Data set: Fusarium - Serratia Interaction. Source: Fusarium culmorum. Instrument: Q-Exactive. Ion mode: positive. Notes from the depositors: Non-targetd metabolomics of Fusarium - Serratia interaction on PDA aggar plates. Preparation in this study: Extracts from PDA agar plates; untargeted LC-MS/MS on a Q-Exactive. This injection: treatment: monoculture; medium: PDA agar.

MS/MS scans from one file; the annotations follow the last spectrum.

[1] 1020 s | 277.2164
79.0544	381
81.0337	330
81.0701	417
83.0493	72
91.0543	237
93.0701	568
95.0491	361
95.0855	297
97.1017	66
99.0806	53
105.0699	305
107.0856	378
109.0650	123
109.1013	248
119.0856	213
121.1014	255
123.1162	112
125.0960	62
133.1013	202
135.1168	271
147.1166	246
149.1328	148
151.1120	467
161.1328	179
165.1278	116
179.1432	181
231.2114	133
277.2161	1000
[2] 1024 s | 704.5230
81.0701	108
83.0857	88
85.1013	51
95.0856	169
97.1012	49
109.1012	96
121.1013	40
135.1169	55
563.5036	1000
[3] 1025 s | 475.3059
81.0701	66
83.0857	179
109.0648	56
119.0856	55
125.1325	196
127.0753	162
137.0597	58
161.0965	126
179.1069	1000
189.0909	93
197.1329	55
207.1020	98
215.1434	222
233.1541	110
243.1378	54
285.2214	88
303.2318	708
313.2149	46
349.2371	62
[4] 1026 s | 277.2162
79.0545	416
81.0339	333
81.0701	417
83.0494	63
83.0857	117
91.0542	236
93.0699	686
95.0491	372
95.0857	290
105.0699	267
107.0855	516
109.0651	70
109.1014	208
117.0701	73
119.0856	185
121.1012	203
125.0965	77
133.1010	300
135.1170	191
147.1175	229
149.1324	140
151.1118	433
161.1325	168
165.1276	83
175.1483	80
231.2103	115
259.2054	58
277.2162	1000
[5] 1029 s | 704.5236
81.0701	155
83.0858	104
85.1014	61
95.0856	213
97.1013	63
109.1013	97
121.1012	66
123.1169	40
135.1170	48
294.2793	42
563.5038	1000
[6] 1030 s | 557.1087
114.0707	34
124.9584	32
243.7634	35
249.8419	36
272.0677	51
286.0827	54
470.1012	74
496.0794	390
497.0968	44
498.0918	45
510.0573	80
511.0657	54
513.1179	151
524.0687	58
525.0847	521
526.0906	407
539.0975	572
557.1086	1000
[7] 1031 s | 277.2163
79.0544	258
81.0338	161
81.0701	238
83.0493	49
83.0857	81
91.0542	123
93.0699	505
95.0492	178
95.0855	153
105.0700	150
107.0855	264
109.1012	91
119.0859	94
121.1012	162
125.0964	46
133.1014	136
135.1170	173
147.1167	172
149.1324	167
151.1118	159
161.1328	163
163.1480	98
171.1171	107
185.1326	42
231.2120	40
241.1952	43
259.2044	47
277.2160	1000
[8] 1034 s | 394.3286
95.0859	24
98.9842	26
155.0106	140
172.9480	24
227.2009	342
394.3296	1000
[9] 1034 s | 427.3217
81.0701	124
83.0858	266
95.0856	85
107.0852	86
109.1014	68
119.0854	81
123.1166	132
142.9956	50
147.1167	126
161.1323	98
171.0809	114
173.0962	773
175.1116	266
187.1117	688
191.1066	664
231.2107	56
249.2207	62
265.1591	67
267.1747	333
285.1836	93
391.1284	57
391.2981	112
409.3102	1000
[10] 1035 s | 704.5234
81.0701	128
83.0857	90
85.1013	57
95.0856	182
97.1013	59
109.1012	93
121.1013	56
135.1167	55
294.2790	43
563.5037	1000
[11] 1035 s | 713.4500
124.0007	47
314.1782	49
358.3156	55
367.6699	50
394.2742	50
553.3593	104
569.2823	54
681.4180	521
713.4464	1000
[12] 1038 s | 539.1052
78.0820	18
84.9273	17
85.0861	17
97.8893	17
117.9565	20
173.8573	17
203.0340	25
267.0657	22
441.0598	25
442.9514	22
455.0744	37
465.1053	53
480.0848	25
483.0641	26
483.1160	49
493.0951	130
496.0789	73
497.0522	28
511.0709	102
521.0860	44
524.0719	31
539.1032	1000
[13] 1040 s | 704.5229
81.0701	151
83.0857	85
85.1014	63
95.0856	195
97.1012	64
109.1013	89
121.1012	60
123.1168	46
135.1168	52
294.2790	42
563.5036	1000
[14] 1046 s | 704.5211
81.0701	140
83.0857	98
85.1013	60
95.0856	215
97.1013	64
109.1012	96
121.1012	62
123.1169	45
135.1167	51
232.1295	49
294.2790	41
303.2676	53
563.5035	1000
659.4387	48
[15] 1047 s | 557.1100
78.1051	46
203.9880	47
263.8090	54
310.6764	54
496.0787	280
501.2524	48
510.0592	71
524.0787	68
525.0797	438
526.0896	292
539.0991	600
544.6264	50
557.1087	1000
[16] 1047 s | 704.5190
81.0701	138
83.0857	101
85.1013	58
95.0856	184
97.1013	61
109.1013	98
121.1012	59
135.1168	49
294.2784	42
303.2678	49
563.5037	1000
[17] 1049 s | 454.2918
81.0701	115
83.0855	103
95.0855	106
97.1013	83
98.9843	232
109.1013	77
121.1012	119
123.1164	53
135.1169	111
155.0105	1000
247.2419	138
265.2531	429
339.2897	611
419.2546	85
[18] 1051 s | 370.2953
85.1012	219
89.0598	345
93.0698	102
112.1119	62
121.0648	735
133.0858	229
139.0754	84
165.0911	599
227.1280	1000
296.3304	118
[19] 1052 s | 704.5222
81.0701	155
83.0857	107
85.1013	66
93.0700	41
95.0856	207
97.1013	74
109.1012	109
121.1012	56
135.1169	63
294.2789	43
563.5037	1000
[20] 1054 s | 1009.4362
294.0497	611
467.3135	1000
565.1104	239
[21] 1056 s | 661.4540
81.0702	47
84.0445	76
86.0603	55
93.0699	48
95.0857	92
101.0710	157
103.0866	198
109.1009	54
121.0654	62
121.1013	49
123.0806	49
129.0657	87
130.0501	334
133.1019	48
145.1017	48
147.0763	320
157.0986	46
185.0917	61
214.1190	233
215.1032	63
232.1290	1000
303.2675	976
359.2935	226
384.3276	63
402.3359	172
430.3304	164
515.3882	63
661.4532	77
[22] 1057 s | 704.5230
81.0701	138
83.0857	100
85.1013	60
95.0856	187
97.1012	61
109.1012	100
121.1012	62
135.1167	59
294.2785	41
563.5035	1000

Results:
1 (277.2164): Peaks explained: 151.1120 C10H15O+, 93.0701 C7H9+. Ion formula C18H29O2+; adduct and structure open. Estimated probability 1.00.
2 (704.5230): Assigned ions: 563.5036 C36H67O4+, 109.1012 C8H13+, 95.0856 C7H11+, 81.0701 C6H9+. phosphatidylethanolamine; PE 33:1; C38H74NO8P; [M+H]+. Only the total of carbons and double bonds is known.
3 (475.3059): Ion formula C28H43O6+; adduct and structure open.
4 (277.2162): Fragment formulas: 151.1118 C10H15O+, 107.0855 C8H11+, 95.0491 C6H7O+, 93.0699 C7H9+, 81.0701 C6H9+, 79.0545 C6H7+. Ion formula C18H29O2+; adduct and structure open. Estimated probability 1.00.
5 (704.5236): Assigned ions: 563.5038 C36H67O4+, 95.0856 C7H11+, 81.0701 C6H9+. Fragments are those of a phosphatidylethanolamine. Mass fits PE 33:1, C38H74NO8P, as [M+H]+. Only the total of carbons and double bonds is known.
6 (557.1087): Ion formula C30H21O11+; adduct and structure open. Estimated probability 0.91.
7 (277.2163): Ion formula C18H29O2+; adduct and structure open.
8 (394.3286): Unassigned.
9 (427.3217): Ion formula C28H43O3+; adduct and structure open.
10 (704.5234): PE 33:1, C38H74NO8P, [M+H]+; phosphatidylethanolamine by its class-specific fragments. Only the total of carbons and double bonds is known.
11 (713.4500): Not annotated.
12 (539.1052): No annotation.
13 (704.5229): Fragments are those of a phosphatidylethanolamine. Mass fits PE 33:1, C38H74NO8P, as [M+H]+. Only the total of carbons and double bonds is known.
14 (704.5211): Fragments are those of a phosphatidylethanolamine. Mass fits PE 33:1, C38H74NO8P, as [M+H]+. Only the total of carbons and double bonds is known.
15 (557.1100): Main product ions: 539.0991 C30H19O10+, 525.0797 C29H17O10+. Ion formula C30H21O11+; adduct and structure open. Estimated probability 0.91.
16 (704.5190): PE 33:1, C38H74NO8P, [M+H]+; phosphatidylethanolamine by its class-specific fragments. Only the total of carbons and double bonds is known.
17 (454.2918): Fragments: 265.2531 C18H33O+, 155.0105 C3H8O5P+, 98.9843 H4O4P+. Likely formula C21H41O7P ([M+NH4]+, ion C21H45NO7P+). Class: Glycerophospholipids. Estimated probability 0.94.
18 (370.2953): Ion formula C21H40NO4+; adduct and structure open.
19 (704.5222): Peaks explained: 563.5037 C36H67O4+, 95.0856 C7H11+, 81.0701 C6H9+. phosphatidylethanolamine; PE 33:1; C38H74NO8P; [M+H]+.
20 (1009.4362): Not annotated.
21 (661.4540): Fragments: 303.2675 C21H35O+, 232.1290 C9H18N3O4+, 147.0763 C5H11N2O3+, 130.0501 C5H8NO3+. Likely formula C36H60N4O7 ([M+H]+, ion C36H61N4O7+). Estimated probability 0.92.
Possible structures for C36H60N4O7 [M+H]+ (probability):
CCCCCCC(C)CCC=C(C)C=CC(=O)C(C)CCC1OC(=O)C(CCC(N)=O)NC(=O)C(C)CNC(=O)C(C)NC(=O)C1C (in silico), p=0.13
C=C1NC(=O)C(C)C(CCC(C)C(=O)C=CC(C)CCC(C)CCCCCCC)OC(=O)C(CCC(N)=O)NC(=O)C(C)CNC1=O (in silico), p=0.03
other, p=0.84
22 (704.5230): Assigned ions: 563.5035 C36H67O4+, 95.0856 C7H11+, 81.0701 C6H9+. Lipid: PE 33:1 (C38H74NO8P, [M+H]+). Only the total of carbons and double bonds is known.
